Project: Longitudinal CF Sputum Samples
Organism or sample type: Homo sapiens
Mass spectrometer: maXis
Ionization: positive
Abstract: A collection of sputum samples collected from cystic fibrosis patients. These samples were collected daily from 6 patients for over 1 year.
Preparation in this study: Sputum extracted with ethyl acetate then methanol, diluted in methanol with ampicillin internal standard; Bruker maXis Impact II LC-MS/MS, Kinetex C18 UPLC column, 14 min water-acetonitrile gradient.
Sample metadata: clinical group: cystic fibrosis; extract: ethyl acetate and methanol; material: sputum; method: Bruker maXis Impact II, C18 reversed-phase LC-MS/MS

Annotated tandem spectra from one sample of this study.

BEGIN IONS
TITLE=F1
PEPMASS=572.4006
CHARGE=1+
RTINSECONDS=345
84.0846 12
101.1101 6
129.1040 100 C6H13N2O+
130.1059 7
131.1073 3
153.1034 4 C8H13N2O+
168.1156 3
186.1257 17
198.1215 6
211.2031 4
237.1364 3
268.2278 5 C16H30NO2+
305.1811 15 C12H25N4O5+
396.3190 5 C17H42N5O5+
435.3386 4
465.3575 5 C23H49N2O7+
483.3535 12 C25H47N4O5+
572.4011 15 precursor
END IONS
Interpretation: Likely formula C28H53N5O7 ([M+H]+, ion C28H54N5O7+).
Ranked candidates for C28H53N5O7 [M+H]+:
  CCCCCCCCCCCCCC(=O)NCC(=O)NC(CCCCN)C(=O)NC(CO)C(=O)NC(C)C(=O)O (in silico): 12%
  other: 88%

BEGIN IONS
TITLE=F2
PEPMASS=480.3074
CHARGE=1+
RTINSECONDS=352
79.0576 6
84.0974 7
95.0869 19 C7H11+
95.1024 6
107.0875 10 C8H11+
111.1333 5
121.1084 6
135.1179 15 C10H15+
149.1325 17 C11H17+
167.1480 7
178.1696 5
271.0527 6
308.2906 9
309.2954 11
337.2716 16
338.2821 17 C17H41NO3P+
339.2888 100 C21H39O3+
340.2946 16
END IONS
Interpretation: [M+H]+ of LPE 18:1, C23H46NO7P (rule-based lipid annotation).

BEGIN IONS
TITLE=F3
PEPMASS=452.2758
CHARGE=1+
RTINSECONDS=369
95.0867 7 C7H11+
110.1059 5
121.1018 11 C9H13+
135.1183 6 C10H15+
139.0059 5
163.1539 5
207.0085 6
219.2076 6
280.2654 7 C18H34NO+
282.2739 8
311.2580 100 C19H35O3+
311.9074 7
312.2599 28
313.0429 6
313.2693 7
333.0969 5
345.2120 6
352.1858 5
END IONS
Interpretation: [M+H]+ of LPE 16:1, C21H42NO7P (rule-based lipid annotation).

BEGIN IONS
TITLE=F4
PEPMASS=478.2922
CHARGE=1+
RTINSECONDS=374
79.0636 4
93.0713 5 C7H9+
95.0900 8
107.0868 5 C8H11+
109.1065 5
111.0903 5
111.1235 5
135.1215 7
149.1349 8
150.1402 5
306.2829 12 C20H36NO+
308.2966 5 C20H38NO+
309.3014 4
337.2742 100 C21H37O3+
338.2741 29
339.2889 72 C21H39O3+
340.2906 16
354.0164 5
END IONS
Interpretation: Fragments are those of a lysophosphatidylethanolamine. Mass fits LPE 18:2, C23H44NO7P, as [M+H]+.

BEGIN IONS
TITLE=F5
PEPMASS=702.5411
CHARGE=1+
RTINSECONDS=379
95.0875 8 C7H11+
139.0892 5
172.1152 8
184.0740 37 C5H15NO4P+
185.0710 7
217.1402 12
265.2523 7 C18H33O+
279.2656 19
337.2756 42 C21H37O3+
339.2887 100 C21H39O3+
340.2935 19
346.1726 5
364.2590 37 C18H39NO4P+
462.2862 9
560.5060 6 C36H66NO3+
561.5201 20
562.5165 5
563.5440 6 C37H71O3+
END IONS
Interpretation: The ion is C39H77NO7P+. Class: Glycerophospholipids.

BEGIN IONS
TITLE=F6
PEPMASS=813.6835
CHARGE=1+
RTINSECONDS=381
138.0584 5
144.0683 5
184.0744 100 C5H15NO4P+
185.0803 5
207.9998 33 C5H7NO6P+
274.0865 9
284.1913 4
337.2704 5
339.2910 5
341.3077 10
437.1966 8
562.2420 5
628.5406 5
629.5554 8
630.0211 4
630.5485 12
654.4196 5
729.9765 4
END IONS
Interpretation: Lipid: SM 42:2;O2 (C47H93N2O6P, [M+H]+).

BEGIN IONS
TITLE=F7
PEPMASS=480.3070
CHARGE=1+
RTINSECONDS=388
79.0600 5
83.0872 4 C6H11+
95.0885 17
97.1070 8
109.1055 7
121.1014 6 C9H13+
123.1168 5 C9H15+
133.1034 4 C10H13+
135.1229 7
153.1304 4
184.0781 8 C12H10NO+
265.2510 8
306.2757 4
308.2954 9 C20H38NO+
337.2727 18 C21H37O3+
338.2760 7
339.2875 100 C21H39O3+
340.2930 14
END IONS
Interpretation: The ion is C23H47NO7P+. Class: Glycerophospholipids.

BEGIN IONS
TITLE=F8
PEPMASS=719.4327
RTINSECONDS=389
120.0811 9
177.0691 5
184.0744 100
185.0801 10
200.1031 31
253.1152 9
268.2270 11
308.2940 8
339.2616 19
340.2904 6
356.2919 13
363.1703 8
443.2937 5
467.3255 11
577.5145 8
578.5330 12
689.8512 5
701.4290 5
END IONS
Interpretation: Not annotated.

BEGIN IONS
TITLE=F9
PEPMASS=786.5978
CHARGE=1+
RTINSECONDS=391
86.0995 9
97.1069 3
184.0742 75 C5H15NO4P+
185.0800 5
263.2351 3
264.0500 3
267.2653 4
339.2884 9 C21H39O3+
341.3159 4
350.2716 3
352.2834 4 C21H38NO3+
475.2086 3
601.5165 5 C39H69O4+
603.5351 27
604.5406 8
605.5495 100
606.5545 13
784.5734 3
END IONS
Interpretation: phosphatidylcholine; PC 36:2; C44H84NO8P; [M+H]+.

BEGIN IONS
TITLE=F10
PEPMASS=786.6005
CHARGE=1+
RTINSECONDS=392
129.1044 5
150.1329 2
167.1823 2
184.0738 74 C5H15NO4P+
185.0769 8
265.2581 3
267.2658 3
339.2765 3
352.2801 7
446.3278 2
508.3022 3
563.3398 2
601.5263 3
603.5352 23
604.5351 10 C38H70NO4+
605.5474 100
606.5545 6
643.6012 3
END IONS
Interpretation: PC 36:2, C44H84NO8P, [M+H]+; phosphatidylcholine by its class-specific fragments. Only the total of carbons and double bonds is known.

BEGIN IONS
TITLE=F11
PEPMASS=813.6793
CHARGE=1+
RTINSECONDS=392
93.0736 3
158.9082 3
184.0742 100 C5H15NO4P+
185.0768 13
204.0834 4
207.9984 20
274.0903 6
339.2880 3
459.2170 3
502.2831 2
562.8287 2
627.5458 6
628.5433 4
629.5425 10 C36H74N2O4P+
630.5552 5
630.5975 3
631.5663 8
747.4146 3
END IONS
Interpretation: [M+H]+ of SM 42:2;O2, C47H93N2O6P (rule-based lipid annotation).

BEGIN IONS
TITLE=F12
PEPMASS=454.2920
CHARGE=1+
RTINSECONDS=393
81.0731 7
97.0677 8
109.1022 9 C8H13+
134.9997 6
177.1666 7
213.9578 7
219.2095 7 C16H27+
237.2295 10
241.1045 6
241.1343 9
248.0923 7
282.2811 19 C18H36NO+
283.1497 7
313.2717 100
313.3148 7
314.2845 28
327.2338 8
355.2325 8
END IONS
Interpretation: Fragments are those of a lysophosphatidylethanolamine. Mass fits LPE 16:0, C21H44NO7P, as [M+H]+.

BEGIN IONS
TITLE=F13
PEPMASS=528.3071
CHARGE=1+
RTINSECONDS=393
91.0736 10
109.1023 8 C8H13+
121.1042 13
135.1174 11 C10H15+
147.1148 13
157.1021 9 C12H13+
162.0681 9
163.1517 8
172.0566 8
197.1308 11 C8H22O3P+
237.1079 9
312.1352 9 C15H23NO4P+
337.2778 12
356.3023 16
387.2872 100 C25H39O3+
388.2984 11 C21H43NO3P+
389.3074 40 C25H41O3+
390.3013 8 C24H40NO3+
END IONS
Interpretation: [M+H]+ of LPE 22:5, C27H46NO7P (rule-based lipid annotation). The chain is known only by its carbons and double bonds.

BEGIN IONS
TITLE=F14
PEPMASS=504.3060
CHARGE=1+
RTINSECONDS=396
79.0586 21
85.0675 10
91.0565 12
96.0901 9
99.0468 11
121.1003 13 C9H13+
159.1180 16 C12H15+
175.0403 10 C10H7O3+
196.1379 9
253.1437 11 C14H21O4+
254.9454 10
332.2960 14 C22H38NO+
361.2744 15 C23H37O3+
362.2783 9
363.2908 100 C23H39O3+
364.2913 43
379.1507 14
471.7805 9
END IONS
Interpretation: Level 3: LPE 20:3 | C25H46NO7P | [M+H]+. The chain is known only by its carbons and double bonds.

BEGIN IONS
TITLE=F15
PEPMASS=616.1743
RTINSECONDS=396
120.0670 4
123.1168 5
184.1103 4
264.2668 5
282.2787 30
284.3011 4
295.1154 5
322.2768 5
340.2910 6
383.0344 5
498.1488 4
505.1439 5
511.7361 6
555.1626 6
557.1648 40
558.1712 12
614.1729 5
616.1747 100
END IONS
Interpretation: Unassigned.

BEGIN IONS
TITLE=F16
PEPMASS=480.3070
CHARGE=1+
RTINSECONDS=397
107.0869 3
111.1214 10
121.1045 11
135.1184 5 C10H15+
136.1245 4
137.1361 3
149.1331 6 C11H17+
153.1394 4
165.1658 4
167.1401 5
171.0335 3
177.1651 5 C13H21+
191.1811 4 C14H23+
247.2448 5 C18H31+
265.2524 5 C18H33O+
308.2930 12
339.2892 100 C21H39O3+
340.2929 22
END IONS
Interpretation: LPE 18:1, C23H46NO7P, [M+H]+; lysophosphatidylethanolamine by its class-specific fragments.

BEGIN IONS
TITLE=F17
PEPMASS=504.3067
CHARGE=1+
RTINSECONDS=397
81.0740 5
91.0574 6
93.0723 5
95.0900 5
104.1088 9 C5H14NO+
105.0720 5 C8H9+
107.0886 9
119.0880 8
136.9286 5
145.1054 6
184.0721 16
282.2795 8 C18H36NO+
289.2477 6
332.3109 5
361.2776 5 C23H37O3+
363.2881 100 C23H39O3+
364.2913 18
365.2962 7
END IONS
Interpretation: The ion is C25H47NO7P+. Class: Glycerophospholipids.

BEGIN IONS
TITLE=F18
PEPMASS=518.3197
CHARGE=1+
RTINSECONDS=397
104.1119 31
125.0012 17
146.9825 38 C2H5NaO4P+
164.9923 9 C2H7NaO5P+
184.0748 100
202.2032 8
227.0210 8
241.1066 8
282.2767 13
313.2746 89 C19H37O3+
314.2830 14
315.2945 8
339.2297 9
352.0992 8
363.2816 12
459.2449 41
460.2380 10
518.3210 17 precursor
END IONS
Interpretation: The ion is C24H50NNaO7P+. Class: Glycerophospholipids.

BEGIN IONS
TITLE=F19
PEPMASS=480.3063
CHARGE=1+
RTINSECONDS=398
95.0892 6
107.0884 5
109.1040 10
111.1203 3
121.1035 5
135.1185 3
149.1334 2
215.0590 3
263.2322 3
265.2553 5 C18H33O+
282.2715 3
308.2933 19 C20H38NO+
309.3040 3
337.2684 4
339.2867 100
340.2944 20
341.3015 8
342.2950 4
END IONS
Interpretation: lysophosphatidylethanolamine; LPE 18:1; C23H46NO7P; [M+H]+.

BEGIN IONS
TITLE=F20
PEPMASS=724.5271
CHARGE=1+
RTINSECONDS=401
95.0885 11
117.0703 17 C9H9+
184.0737 100 C5H15NO4P+
185.0747 17
203.1807 16 C15H23+
236.2134 11
270.2307 10
279.2701 14 C19H35O+
330.2755 10
337.2717 64
338.2770 13
339.2829 27
361.2725 51 C23H37O3+
362.2749 12
364.2563 12
390.2727 15
585.5205 20
721.6041 11
END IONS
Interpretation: Tentative composition C41H75NO7P+. Class: Glycerophospholipids.

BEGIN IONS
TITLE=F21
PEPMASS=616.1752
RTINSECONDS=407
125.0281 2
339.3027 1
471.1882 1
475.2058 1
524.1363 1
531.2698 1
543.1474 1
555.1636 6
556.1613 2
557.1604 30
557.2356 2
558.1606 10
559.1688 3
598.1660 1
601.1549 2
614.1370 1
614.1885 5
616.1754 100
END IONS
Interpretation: Unknown.

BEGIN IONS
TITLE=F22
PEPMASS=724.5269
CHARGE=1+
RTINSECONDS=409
120.9683 16 C2H2O4P+
123.1185 7 C9H15+
145.1048 8
184.0739 100
185.0755 7
213.1656 7 C16H21+
337.2740 37
339.2883 17
361.2738 39
362.2774 19
364.2633 13
390.2701 7
392.2964 6
433.0233 5
485.2589 7
583.5150 6
585.5300 8 C37H70NaO3+
721.5895 11
END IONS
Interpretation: The ion is C39H76NNaO7P+. Class: Glycerophospholipids. Another ion of the same compound would help confirm this.

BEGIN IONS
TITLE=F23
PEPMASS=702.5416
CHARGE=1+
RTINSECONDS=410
135.1175 7 C10H15+
136.1255 4
137.1320 5 C10H17+
184.0733 36 C5H15NO4P+
265.2536 7 C18H33O+
266.2844 11 C18H36N+
279.2711 17 C19H35O+
284.2898 5
313.2672 4
337.2701 50
338.2732 8
339.2876 100 C21H39O3+
340.2886 21
341.2917 4
364.2598 15 C18H39NO4P+
561.5255 11 C37H69O3+
562.5237 4 C36H68NO3+
563.5382 8
END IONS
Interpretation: The ion is C39H77NO7P+. Class: Glycerophospholipids.

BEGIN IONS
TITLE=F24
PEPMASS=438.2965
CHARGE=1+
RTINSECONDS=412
98.9856 3 H4O4P+
155.0122 4
266.2832 100 C18H36N+
267.2866 21
268.2917 2
284.2933 24 C18H38NO+
285.2935 6
364.2578 5
420.2808 2
438.2956 2 precursor
END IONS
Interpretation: [M+H]+ of C21H44NO6P. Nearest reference: LPE O-16:1; the fit is partial. (ether lysophosphatidylethanolamine)

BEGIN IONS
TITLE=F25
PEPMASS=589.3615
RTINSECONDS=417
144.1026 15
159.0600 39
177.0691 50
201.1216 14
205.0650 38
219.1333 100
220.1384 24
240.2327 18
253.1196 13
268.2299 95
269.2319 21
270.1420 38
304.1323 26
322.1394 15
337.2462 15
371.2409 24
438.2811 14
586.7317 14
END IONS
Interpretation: No confident match or formula.

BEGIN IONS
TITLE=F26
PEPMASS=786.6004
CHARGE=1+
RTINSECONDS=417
184.0745 100 C5H15NO4P+
185.0759 6
247.2453 2
265.2490 2
267.2614 3
337.2757 3
339.2897 8 C21H39O3+
352.2807 5
601.5211 4 C39H69O4+
603.5319 26
604.5325 7
605.5496 65
606.5529 10
786.5994 4 precursor
END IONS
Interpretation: phosphatidylcholine; PC 36:2; C44H84NO8P; [M+H]+. Sum composition; the individual chains are not resolved.

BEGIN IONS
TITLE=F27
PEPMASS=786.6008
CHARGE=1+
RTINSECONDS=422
109.1043 2
184.0740 100 C5H15NO4P+
185.0783 5
265.2547 4
267.2691 6 C18H35O+
339.2836 3
341.3020 5
352.2849 3
508.3812 2
530.3572 3
601.5162 3
603.5323 15
604.5334 6
605.5464 75
606.5522 7
786.5970 4 precursor
END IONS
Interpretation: phosphatidylcholine; PC 36:2; C44H84NO8P; [M+H]+. Sum composition; the individual chains are not resolved.

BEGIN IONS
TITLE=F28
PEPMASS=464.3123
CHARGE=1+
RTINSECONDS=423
84.0853 2
95.0887 3
98.9886 5
155.0125 7
292.2994 100 C20H38N+
293.3028 22
294.3074 2
310.3090 31 C20H40NO+
311.3126 6
390.2747 5 C20H41NO4P+
446.3016 3 C23H45NO5P+
464.3134 4 precursor
END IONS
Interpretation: Lipid LPE O-18:2 (C23H46NO6P, [M+H]+), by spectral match. (ether lysophosphatidylethanolamine)

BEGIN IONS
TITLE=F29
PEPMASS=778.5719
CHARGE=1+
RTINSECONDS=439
95.0914 6
164.0071 6
184.0738 100 C5H15NO4P+
185.0789 7
339.2826 7
361.2696 14
362.2772 6
387.2859 17
388.2978 4
389.3069 14 C25H41O3+
390.3033 4 C24H40NO3+
392.2946 8
418.3111 4
637.5527 7
639.5652 7
774.6367 4
775.6338 5
776.5399 4
END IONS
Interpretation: The ion is C45H81NO7P+. Class: Glycerophospholipids.
